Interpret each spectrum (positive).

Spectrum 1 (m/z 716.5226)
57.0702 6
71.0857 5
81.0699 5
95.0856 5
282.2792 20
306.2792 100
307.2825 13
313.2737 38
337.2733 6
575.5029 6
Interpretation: Lipid PE 34:2 (C39H74NO8P, [M+H]+); chains and positions are not fixed. Estimated probability 0.93. tR 525 s.
Peak formulas, by exact mass: 57.0702 C4H9+; 71.0857 C5H11+; 81.0699 C6H9+; 95.0856 C7H11+; 282.2792 C18H36NO+; 306.2792 C20H36NO+; 313.2737 C19H37O3+; 337.2733 C21H37O3+; 575.5029 C37H67O4+

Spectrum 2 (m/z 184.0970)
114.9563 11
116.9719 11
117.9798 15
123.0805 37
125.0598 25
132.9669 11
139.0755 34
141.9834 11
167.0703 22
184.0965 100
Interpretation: The ion is C9H14NO3+. Estimated probability 0.99. tR 527 s.
Peak formulas, by exact mass: 123.0805 C8H11O+ (loss of CH3NO2); 125.0598 C7H9O2+ (loss of C2H5NO); 139.0755 C8H11O2+ (loss of CH3NO); 167.0703 C9H11O3+ (loss of NH3); 184.0965 C9H14NO3+ (precursor)

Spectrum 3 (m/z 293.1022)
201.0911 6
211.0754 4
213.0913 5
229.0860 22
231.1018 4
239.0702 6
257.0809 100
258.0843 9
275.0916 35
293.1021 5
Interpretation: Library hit: Altenuene; C15H16O6; [M+H]+; COc1cc(O)c2c(c1)C1=CC(O)C(O)CC1(C)OC2=O. tR 530 s.
Peak formulas, by exact mass: 201.0911 C13H13O2+ (loss of C2H4O4); 211.0754 C14H11O2+ (loss of CH6O4); 213.0913 C14H13O2+ (loss of CH4O4); 229.0860 C14H13O3+ (loss of CH2O2 + H2O); 231.1018 C14H15O3+ (loss of CH2O3); 239.0702 C15H11O3+ (loss of 3 H2O); 257.0809 C15H13O4+ (loss of 2 H2O); 275.0916 C15H15O5+ (loss of H2O); 293.1021 C15H17O6+ (precursor)

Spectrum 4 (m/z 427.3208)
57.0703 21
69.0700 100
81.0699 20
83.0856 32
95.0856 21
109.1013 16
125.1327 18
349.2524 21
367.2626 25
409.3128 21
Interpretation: The ion is C28H43O3+. Estimated probability 1.00. tR 530 s.
Peak formulas, by exact mass: 57.0703 C4H9+; 69.0700 C5H9+; 81.0699 C6H9+; 83.0856 C6H11+; 95.0856 C7H11+; 109.1013 C8H13+; 125.1327 C9H17+; 349.2524 C25H33O+ (loss of C3H10O2); 367.2626 C25H35O2+ (loss of C3H8O)

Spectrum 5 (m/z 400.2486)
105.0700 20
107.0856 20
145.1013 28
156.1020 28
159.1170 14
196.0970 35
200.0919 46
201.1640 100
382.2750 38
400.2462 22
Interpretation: Likely formula C24H33NO4 ([M+H]+, ion C24H34NO4+). Estimated probability 0.98. tR 531 s.
Structure candidates for C24H33NO4 [M+H]+, most likely first: CC=CC=CC1C=CC2CC(C)CCC2C1(C)C(=O)C1C(=O)NC(C(C)O)C1=O 0.17; CC=CC=CC1C=CC2CC(C)CCC2C1(C)C(=O)C1=C(O)C(CO)N(C)C1=O (in silico) 0.07; something else 0.76
Peak formulas, by exact mass: 105.0700 C8H9+; 107.0856 C8H11+; 145.1013 C11H13+; 156.1020 C8H14NO2+; 159.1170 C12H15+; 196.0970 C10H14NO3+; 200.0919 C9H14NO4+; 201.1640 C15H21+; 400.2462 C24H34NO4+ (precursor)

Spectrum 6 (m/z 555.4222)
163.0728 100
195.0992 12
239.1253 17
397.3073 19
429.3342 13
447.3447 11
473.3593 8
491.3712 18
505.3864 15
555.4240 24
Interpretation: Unassigned. tR 531 s.

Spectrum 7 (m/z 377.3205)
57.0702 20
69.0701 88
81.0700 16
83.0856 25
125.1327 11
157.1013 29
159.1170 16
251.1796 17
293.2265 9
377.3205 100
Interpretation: The ion is C28H41+. Class: Steroids and steroid derivatives. Estimated probability 1.00. tR 532 s.
Peak formulas, by exact mass: 57.0702 C4H9+; 69.0701 C5H9+; 81.0700 C6H9+; 83.0856 C6H11+; 125.1327 C9H17+; 157.1013 C12H13+; 159.1170 C12H15+; 251.1796 C19H23+; 293.2265 C22H29+ (loss of C6H12); 377.3205 C28H41+ (precursor)

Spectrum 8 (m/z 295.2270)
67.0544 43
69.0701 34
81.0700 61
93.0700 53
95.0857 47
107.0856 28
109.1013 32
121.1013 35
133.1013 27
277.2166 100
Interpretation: The ion is C18H31O3+. Estimated probability 1.00. tR 532 s.
Peak formulas, by exact mass: 67.0544 C5H7+; 69.0701 C5H9+; 81.0700 C6H9+; 93.0700 C7H9+; 95.0857 C7H11+; 107.0856 C8H11+; 109.1013 C8H13+; 121.1013 C9H13+; 133.1013 C10H13+; 277.2166 C18H29O2+ (loss of H2O)

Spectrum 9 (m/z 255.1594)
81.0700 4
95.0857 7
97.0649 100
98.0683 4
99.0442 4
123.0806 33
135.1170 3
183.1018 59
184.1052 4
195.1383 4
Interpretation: Tentative composition C14H23O4+. Estimated probability 0.84. tR 532 s.
Peak formulas, by exact mass: 81.0700 C6H9+; 95.0857 C7H11+; 97.0649 C6H9O+; 123.0806 C8H11O+; 183.1018 C10H15O3+ (loss of C4H8O)

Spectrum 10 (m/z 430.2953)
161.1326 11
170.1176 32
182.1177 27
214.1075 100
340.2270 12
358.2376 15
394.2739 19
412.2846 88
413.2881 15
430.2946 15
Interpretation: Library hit: CCC(C)c1c(O)c(C(=O)C2C3C(C)CC(C)CC3C=CC2C2(C)OC2C)c(O)n1C; C26H39NO4; [M+H]+. tR 533 s.
Peak formulas, by exact mass: 161.1326 C12H17+; 170.1176 C9H16NO2+ from *c1c(O)c(C(C)CC)n(C)c1O; 182.1177 C10H16NO2+; 214.1075 C10H16NO4+; 340.2270 C22H30NO2+ (loss of C4H10O2); 358.2376 C22H32NO3+ from *C1C=CC2CC(C)CC(C)C2C1C(=O)c1c(O)c(C(C)CC)n(C)c1O; 394.2739 C26H36NO2+ (loss of 2 H2O); 412.2846 C26H38NO3+ (loss of H2O); 430.2946 C26H40NO4+ (precursor)

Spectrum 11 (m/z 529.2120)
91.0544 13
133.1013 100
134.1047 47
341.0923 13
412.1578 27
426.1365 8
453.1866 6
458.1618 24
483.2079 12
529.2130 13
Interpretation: Ion C34H29N2O4+; neutral C34H28N2O4, RDBE 22; structure open. tR 533 s.
Peak formulas, by exact mass: 91.0544 C7H7+; 133.1013 C10H13+; 341.0923 C21H13N2O3+; 412.1578 C29H20N2O+•; 453.1866 C33H25O2+ (loss of CH4N2O2); 458.1618 C30H22N2O3+•; 483.2079 C33H27N2O2+ (loss of CH2O2); 529.2130 C34H29N2O4+ (precursor)

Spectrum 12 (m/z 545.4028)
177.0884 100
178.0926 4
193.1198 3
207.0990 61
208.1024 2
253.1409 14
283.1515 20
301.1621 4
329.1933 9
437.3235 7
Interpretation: No annotation. tR 533 s.

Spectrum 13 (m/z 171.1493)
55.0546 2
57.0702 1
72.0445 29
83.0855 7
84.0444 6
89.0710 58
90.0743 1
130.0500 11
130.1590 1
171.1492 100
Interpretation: Likely formula C9H18N2O ([M+H]+, ion C9H19N2O+). Estimated probability 0.94. tR 534 s.
Structure candidates for C9H18N2O [M+H]+, most likely first: 3-Cyclohexyl-1,1-dimethylurea, CN(C)C(=O)NC1CCCCC1 0.14; something else 0.86
Peak formulas, by exact mass: 55.0546 C4H7+; 72.0445 C3H6NO+ (loss of C6H13N); 83.0855 C6H11+ (loss of C3H8N2O); 84.0444 C4H6NO+ (loss of C5H13N); 89.0710 C3H9N2O+ (loss of C6H10); 171.1492 C9H19N2O+ (precursor)

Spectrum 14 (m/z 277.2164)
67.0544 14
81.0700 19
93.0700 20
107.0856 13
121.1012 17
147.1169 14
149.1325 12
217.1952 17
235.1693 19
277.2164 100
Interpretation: The ion is C18H29O2+. Class: Fatty Acyls. Estimated probability 1.00. tR 534 s.
Peak formulas, by exact mass: 67.0544 C5H7+; 81.0700 C6H9+; 93.0700 C7H9+; 107.0856 C8H11+; 121.1012 C9H13+; 147.1169 C11H15+; 149.1325 C11H17+; 217.1952 C16H25+ (loss of C2H4O2); 235.1693 C15H23O2+ (loss of C3H6); 277.2164 C18H29O2+ (precursor)

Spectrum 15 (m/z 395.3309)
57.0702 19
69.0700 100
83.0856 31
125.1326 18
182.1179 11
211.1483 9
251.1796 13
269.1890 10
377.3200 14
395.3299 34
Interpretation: Likely formula C28H42O ([M+H]+, ion C28H43O+). Class: Steroids and steroid derivatives. Estimated probability 0.77. tR 536 s.
Structure candidates, most likely first: CC(C)C(C)C=CC(C)C1CC=C2C3=C(CCC21C)C1(C)CCC(O)CC1=CC3 as [M+H]+ 0.34; Cerevisterol, CC(C)C(C)C=CC(C)C1CCC2C3=CC(O)C4(O)CC(O)CCC4(C)C3CCC21C as [M+H-2H2O]+ 0.14; something else 0.52
Peak formulas, by exact mass: 57.0702 C4H9+; 69.0700 C5H9+; 83.0856 C6H11+; 125.1326 C9H17+; 211.1483 C16H19+; 251.1796 C19H23+; 377.3200 C28H41+ (loss of H2O); 395.3299 C28H43O+ (precursor)

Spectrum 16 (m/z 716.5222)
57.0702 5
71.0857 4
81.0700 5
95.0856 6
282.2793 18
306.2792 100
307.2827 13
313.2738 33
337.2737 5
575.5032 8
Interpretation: Lipid PE 34:2 (C39H74NO8P, [M+H]+); chains and positions are not fixed. Estimated probability 0.93. tR 536 s.
Peak formulas, by exact mass: 57.0702 C4H9+; 71.0857 C5H11+; 81.0700 C6H9+; 95.0856 C7H11+; 282.2793 C18H36NO+; 306.2792 C20H36NO+; 313.2738 C19H37O3+; 337.2737 C21H37O3+; 575.5032 C37H67O4+

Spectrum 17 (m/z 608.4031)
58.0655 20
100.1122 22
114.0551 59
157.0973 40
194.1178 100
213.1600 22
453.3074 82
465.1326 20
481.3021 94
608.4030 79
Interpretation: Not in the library, but it fragments like 3-L-Valinedestruxin B (CCC(C)C1NC(=O)C2CCCN2C(=O)C(CC(C)C)OC(=O)CCNC(=O)C(C)N(C)C(=O)C(C(C)C)NC1=O) offset by +28.0313 = +C2H4. 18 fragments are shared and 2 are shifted. Ion C31H54N5O7+, neutral C31H53N5O7. The link is tentative. tR 536 s.
Peak formulas, by exact mass: 58.0655 C3H8N+; 114.0551 C5H8NO2+; 157.0973 C7H13N2O2+; 194.1178 C11H16NO2+; 213.1600 C11H21N2O2+; 453.3074 C23H41N4O5+; 481.3021 C24H41N4O6+; 608.4030 C31H54N5O7+ (precursor)

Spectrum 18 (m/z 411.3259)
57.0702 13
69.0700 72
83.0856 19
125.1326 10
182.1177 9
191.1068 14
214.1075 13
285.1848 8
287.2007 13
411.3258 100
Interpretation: The ion is C28H43O2+. Class: Steroids and steroid derivatives. Estimated probability 1.00. tR 537 s.
Peak formulas, by exact mass: 57.0702 C4H9+; 69.0700 C5H9+; 83.0856 C6H11+; 125.1326 C9H17+; 191.1068 C12H15O2+; 285.1848 C19H25O2+; 287.2007 C19H27O2+; 411.3258 C28H43O2+ (precursor)

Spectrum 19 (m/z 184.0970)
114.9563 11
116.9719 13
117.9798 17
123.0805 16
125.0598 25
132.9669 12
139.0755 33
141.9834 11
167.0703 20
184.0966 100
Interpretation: The ion is C9H14NO3+. Estimated probability 0.99. tR 539 s.
Peak formulas, by exact mass: 123.0805 C8H11O+ (loss of CH3NO2); 125.0598 C7H9O2+ (loss of C2H5NO); 139.0755 C8H11O2+ (loss of CH3NO); 167.0703 C9H11O3+ (loss of NH3); 184.0966 C9H14NO3+ (precursor)

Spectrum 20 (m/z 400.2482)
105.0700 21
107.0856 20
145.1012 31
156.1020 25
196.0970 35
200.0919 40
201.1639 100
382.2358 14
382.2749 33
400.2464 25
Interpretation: Likely formula C24H33NO4 ([M+H]+, ion C24H34NO4+). Estimated probability 0.98. tR 542 s.
Structure candidates for C24H33NO4 [M+H]+, most likely first: CC=CC=CC1C=CC2CC(C)CCC2C1(C)C(=O)C1C(=O)NC(C(C)O)C1=O 0.17; CC=CC=CC1C=CC2CC(C)CCC2C1(C)C(=O)C1=C(O)C(CO)N(C)C1=O (in silico) 0.07; something else 0.76
Peak formulas, by exact mass: 105.0700 C8H9+; 107.0856 C8H11+; 145.1012 C11H13+; 156.1020 C8H14NO2+; 196.0970 C10H14NO3+; 200.0919 C9H14NO4+; 201.1639 C15H21+; 400.2464 C24H34NO4+ (precursor)

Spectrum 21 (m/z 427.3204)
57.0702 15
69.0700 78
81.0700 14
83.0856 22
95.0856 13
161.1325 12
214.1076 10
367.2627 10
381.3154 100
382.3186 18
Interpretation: The ion is C28H43O3+. Class: Steroids and steroid derivatives. Estimated probability 0.99. tR 542 s.
Peak formulas, by exact mass: 57.0702 C4H9+; 69.0700 C5H9+; 81.0700 C6H9+; 83.0856 C6H11+; 95.0856 C7H11+; 161.1325 C12H17+; 367.2627 C25H35O2+ (loss of C3H8O); 381.3154 C27H41O+ (loss of CH2O2)

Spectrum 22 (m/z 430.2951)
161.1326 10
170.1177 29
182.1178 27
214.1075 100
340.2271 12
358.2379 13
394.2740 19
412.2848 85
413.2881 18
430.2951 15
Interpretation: [M+H]+ of C26H39NO4; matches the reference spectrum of CCC(C)c1c(O)c(C(=O)C2C3C(C)CC(C)CC3C=CC2C2(C)OC2C)c(O)n1C. tR 543 s.
Peak formulas, by exact mass: 161.1326 C12H17+; 170.1177 C9H16NO2+ from *c1c(O)c(C(C)CC)n(C)c1O; 182.1178 C10H16NO2+; 214.1075 C10H16NO4+; 340.2271 C22H30NO2+ (loss of C4H10O2); 358.2379 C22H32NO3+ from *C1C=CC2CC(C)CC(C)C2C1C(=O)c1c(O)c(C(C)CC)n(C)c1O; 394.2740 C26H36NO2+ (loss of 2 H2O); 412.2848 C26H38NO3+ (loss of H2O); 430.2951 C26H40NO4+ (precursor)

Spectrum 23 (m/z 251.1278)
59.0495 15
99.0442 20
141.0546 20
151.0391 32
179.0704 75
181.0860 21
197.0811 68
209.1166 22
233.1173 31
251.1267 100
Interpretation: The ion is C14H19O4+. Estimated probability 1.00. tR 545 s.
Peak formulas, by exact mass: 59.0495 C3H7O+; 99.0442 C5H7O2+; 141.0546 C7H9O3+; 151.0391 C8H7O3+; 179.0704 C10H11O3+ (loss of C4H8O); 181.0860 C10H13O3+ (loss of C4H6O); 197.0811 C10H13O4+ (loss of C4H6); 209.1166 C12H17O3+ (loss of C2H2O); 233.1173 C14H17O3+ (loss of H2O); 251.1267 C14H19O4+ (precursor)

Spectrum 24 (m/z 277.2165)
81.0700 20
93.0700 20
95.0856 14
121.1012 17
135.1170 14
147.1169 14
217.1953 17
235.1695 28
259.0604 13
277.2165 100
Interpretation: The ion is C18H29O2+. Class: Fatty Acyls. Estimated probability 1.00. tR 546 s.
Peak formulas, by exact mass: 81.0700 C6H9+; 93.0700 C7H9+; 95.0856 C7H11+; 121.1012 C9H13+; 135.1170 C10H15+; 147.1169 C11H15+; 217.1953 C16H25+ (loss of C2H4O2); 235.1695 C15H23O2+ (loss of C3H6); 277.2165 C18H29O2+ (precursor)

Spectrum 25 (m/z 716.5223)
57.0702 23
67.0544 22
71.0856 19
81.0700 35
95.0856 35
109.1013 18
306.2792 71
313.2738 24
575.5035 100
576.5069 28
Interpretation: PE 34:2, C39H74NO8P, [M+H]+; phosphatidylethanolamine by its class-specific fragments. Sum composition; the individual chains are not resolved. tR 546 s.
Peak formulas, by exact mass: 57.0702 C4H9+; 67.0544 C5H7+; 71.0856 C5H11+; 81.0700 C6H9+; 95.0856 C7H11+; 109.1013 C8H13+; 306.2792 C20H36NO+; 313.2738 C19H37O3+; 575.5035 C37H67O4+

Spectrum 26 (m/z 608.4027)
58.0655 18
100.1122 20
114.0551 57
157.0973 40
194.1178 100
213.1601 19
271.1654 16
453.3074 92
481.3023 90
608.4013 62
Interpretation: Likely formula C31H53N5O7 ([M+H]+, ion C31H54N5O7+). Estimated probability 0.99. tR 547 s.
Structure candidates for C31H53N5O7 [M+H]+, most likely first: CCC(C)C1NC(=O)C2CCCN2C(=O)C(C(C)CC)OC(=O)CCNC(=O)C(C)N(C)C(=O)C(C(C)CC)N(C)C1=O 0.07; CCC(C)C1N=C(O)C2CCCN2C(=O)C(CC(C)C)OC(=O)CCN=C(O)C(C)N(C)C(=O)C(C(C)CC)N(C)C1=O 0.06; something else 0.87
Peak formulas, by exact mass: 58.0655 C3H8N+; 100.1122 C6H14N+; 114.0551 C5H8NO2+; 157.0973 C7H13N2O2+; 194.1178 C11H16NO2+; 213.1601 C11H21N2O2+; 271.1654 C13H23N2O4+; 453.3074 C23H41N4O5+; 481.3023 C24H41N4O6+; 608.4013 C31H54N5O7+ (precursor)

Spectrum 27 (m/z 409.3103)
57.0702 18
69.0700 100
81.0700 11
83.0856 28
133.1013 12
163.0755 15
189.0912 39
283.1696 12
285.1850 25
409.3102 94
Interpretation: Likely formula C28H40O2 ([M+H]+, ion C28H41O2+). Class: Steroids and steroid derivatives. Estimated probability 0.82. tR 547 s.
Structure candidates for C28H40O2 [M+H]+, most likely first: ganodesterone, CC(C)C(C)C=CC(C)C1CCC2C3=CC(=O)C4=CC(=O)CCC4(C)C3CCC21C 0.14; CC(C)C(C)C=CC(C)C1CCC2C3=C(CCC21C)C1(C)CCC(=O)CC1=CC3=O (in silico) 0.10; something else 0.76
Peak formulas, by exact mass: 57.0702 C4H9+; 69.0700 C5H9+; 81.0700 C6H9+; 83.0856 C6H11+; 133.1013 C10H13+; 163.0755 C10H11O2+; 189.0912 C12H13O2+; 283.1696 C19H23O2+; 285.1850 C19H25O2+; 409.3102 C28H41O2+ (precursor)

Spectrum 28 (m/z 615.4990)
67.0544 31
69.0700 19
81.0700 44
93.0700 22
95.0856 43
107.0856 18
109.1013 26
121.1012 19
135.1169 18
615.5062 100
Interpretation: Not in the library, but it fragments like DG 36:6 offset by +2.0157 = +H2. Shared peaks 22, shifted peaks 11. Formula C39H66O5, [M+H]+. Likely change: two more hydrogens (a reduced form). The scaffold is a hypothesis. tR 548 s.
Peak formulas, by exact mass: 67.0544 C5H7+; 69.0700 C5H9+; 81.0700 C6H9+; 93.0700 C7H9+; 95.0856 C7H11+; 107.0856 C8H11+; 109.1013 C8H13+; 121.1012 C9H13+; 135.1169 C10H15+

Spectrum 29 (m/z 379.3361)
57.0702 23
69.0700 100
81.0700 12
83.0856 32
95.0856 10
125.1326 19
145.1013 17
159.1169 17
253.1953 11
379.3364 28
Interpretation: The ion is C28H43+. Estimated probability 1.00. tR 548 s.
Structure candidates, most likely first: Ergosterol, CC(C)C(C)C=CC(C)C1CCC2C3=CC=C4CC(O)CCC4(C)C3CCC21C as [M+H-H2O]+ 0.26; CC(C)C(C)C=CC(C)C1CCC2C3C(O)C=C4CC(O)CCC4(C)C3CCC12C as [M+H-2H2O]+ 0.08; CC1=C(C=CC2=CCCC3(C)C2CCC3C(C)C=CC(C)C(C)C)CC(O)CC1 as [M+H-H2O]+ 0.04; ergosta-7,22-diene-3beta,6beta-diol, CC(C)C(C)C=CC(C)C1CCC2C3=CC(O)C4CC(O)CCC4(C)C3CCC21C as [M+H-2H2O]+ 0.03; something else 0.59
Peak formulas, by exact mass: 57.0702 C4H9+; 69.0700 C5H9+; 81.0700 C6H9+; 83.0856 C6H11+; 95.0856 C7H11+; 125.1326 C9H17+; 145.1013 C11H13+; 159.1169 C12H15+; 253.1953 C19H25+; 379.3364 C28H43+ (precursor)

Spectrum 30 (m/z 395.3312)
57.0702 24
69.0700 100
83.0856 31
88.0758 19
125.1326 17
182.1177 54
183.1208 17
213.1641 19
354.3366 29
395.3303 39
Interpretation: The ion is C28H43O+. Estimated probability 0.99. tR 548 s.
Structure candidates for C28H42O [M+H]+, most likely first: CC(C)C(C)C=CC(C)C1CC=C2C3=C(CCC21C)C1(C)CCC(O)CC1=CC3 0.31; something else 0.69
Peak formulas, by exact mass: 57.0702 C4H9+; 69.0700 C5H9+; 83.0856 C6H11+; 125.1326 C9H17+; 213.1641 C16H21+; 395.3303 C28H43O+ (precursor)

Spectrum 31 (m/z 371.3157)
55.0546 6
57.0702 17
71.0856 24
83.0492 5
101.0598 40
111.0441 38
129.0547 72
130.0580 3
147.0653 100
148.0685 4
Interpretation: [M+H]+ of Di(2-ethylhexyl) adipate (C22H42O4); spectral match. C(C)CCC(CC)COC(=O)CCCCC(=O)OCC(CC)CCCC. tR 549 s.
Peak formulas, by exact mass: 55.0546 C4H7+; 57.0702 C4H9+ from *CCCC; 71.0856 C5H11+; 101.0598 C5H9O2+; 111.0441 C6H7O2+; 129.0547 C6H9O3+; 147.0653 C6H11O4+

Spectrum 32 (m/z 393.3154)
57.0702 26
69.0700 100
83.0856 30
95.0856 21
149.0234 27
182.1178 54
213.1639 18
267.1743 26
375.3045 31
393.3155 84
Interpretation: The ion is C28H41O+. Class: Steroids and steroid derivatives. Estimated probability 0.96. tR 551 s.
Peak formulas, by exact mass: 57.0702 C4H9+; 69.0700 C5H9+; 83.0856 C6H11+; 95.0856 C7H11+; 213.1639 C16H21+; 267.1743 C19H23O+; 375.3045 C28H39+ (loss of H2O); 393.3155 C28H41O+ (precursor)

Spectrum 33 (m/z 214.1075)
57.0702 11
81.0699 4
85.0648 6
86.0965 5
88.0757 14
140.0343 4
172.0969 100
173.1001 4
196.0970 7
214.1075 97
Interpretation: The ion is C10H16NO4+. Estimated probability 1.00. tR 554 s.
Peak formulas, by exact mass: 57.0702 C4H9+; 81.0699 C6H9+; 85.0648 C5H9O+; 86.0965 C5H12N+; 88.0757 C4H10NO+; 140.0343 C6H6NO3+ (loss of C4H10O); 172.0969 C8H14NO3+ (loss of C2H2O); 196.0970 C10H14NO3+ (loss of H2O); 214.1075 C10H16NO4+ (precursor)

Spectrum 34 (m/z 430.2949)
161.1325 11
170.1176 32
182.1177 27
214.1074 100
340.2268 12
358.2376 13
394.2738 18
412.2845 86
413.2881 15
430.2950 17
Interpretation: C26H39NO4, [M+H]+, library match (level 2). SMILES O1C(C)C1(C)C1C=CC2CC(C)CC(C)C2C1C(=O)c1c(O)c(C(C)CC)n(C)c1O. tR 554 s.
Peak formulas, by exact mass: 161.1325 C12H17+; 170.1176 C9H16NO2+ from *c1c(O)c(C(C)CC)n(C)c1O; 182.1177 C10H16NO2+; 214.1074 C10H16NO4+; 340.2268 C22H30NO2+ (loss of C4H10O2); 358.2376 C22H32NO3+ from *C1C=CC2CC(C)CC(C)C2C1C(=O)c1c(O)c(C(C)CC)n(C)c1O; 394.2738 C26H36NO2+ (loss of 2 H2O); 412.2845 C26H38NO3+ (loss of H2O); 430.2950 C26H40NO4+ (precursor)

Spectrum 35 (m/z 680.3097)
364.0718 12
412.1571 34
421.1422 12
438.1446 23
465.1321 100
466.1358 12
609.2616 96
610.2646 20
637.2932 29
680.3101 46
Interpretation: No annotation. tR 556 s.

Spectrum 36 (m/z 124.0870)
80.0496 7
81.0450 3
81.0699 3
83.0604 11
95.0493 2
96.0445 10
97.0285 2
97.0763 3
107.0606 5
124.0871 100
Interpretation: The ion is C6H10N3+. Class: Diazines. Estimated probability 1.00. tR 556 s.
Peak formulas, by exact mass: 80.0496 C5H6N+ (loss of CH4N2); 81.0450 C4H5N2+ (loss of C2H5N); 83.0604 C4H7N2+ (loss of C2H3N); 97.0763 C5H9N2+ (loss of HCN); 107.0606 C6H7N2+ (loss of NH3); 124.0871 C6H10N3+ (precursor)

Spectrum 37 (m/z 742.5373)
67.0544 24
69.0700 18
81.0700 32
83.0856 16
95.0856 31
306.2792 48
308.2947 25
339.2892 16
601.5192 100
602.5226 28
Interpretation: PE 36:3, C41H76NO8P, [M+H]+; phosphatidylethanolamine by its class-specific fragments. tR 557 s.
Peak formulas, by exact mass: 67.0544 C5H7+; 69.0700 C5H9+; 81.0700 C6H9+; 83.0856 C6H11+; 95.0856 C7H11+; 306.2792 C20H36NO+; 308.2947 C20H38NO+; 339.2892 C21H39O3+; 601.5192 C39H69O4+

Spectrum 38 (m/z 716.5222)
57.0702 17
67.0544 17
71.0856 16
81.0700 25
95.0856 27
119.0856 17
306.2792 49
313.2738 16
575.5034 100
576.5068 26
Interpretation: Level 3: PE 34:2 | C39H74NO8P | [M+H]+. tR 557 s.
Peak formulas, by exact mass: 57.0702 C4H9+; 67.0544 C5H7+; 71.0856 C5H11+; 81.0700 C6H9+; 95.0856 C7H11+; 119.0856 C9H11+; 306.2792 C20H36NO+; 313.2738 C19H37O3+; 575.5034 C37H67O4+

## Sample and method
Sample origin: Alternaria
Instrument: Q Exactive
Preparation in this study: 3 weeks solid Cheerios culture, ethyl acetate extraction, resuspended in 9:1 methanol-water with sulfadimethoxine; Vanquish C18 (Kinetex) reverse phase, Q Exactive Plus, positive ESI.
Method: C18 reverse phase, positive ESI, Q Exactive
Time: 3 weeks
Material: fungal culture extract
Extract: ethyl acetate
Dataset: Chemical and Genetic Fungal Diversity
Accession: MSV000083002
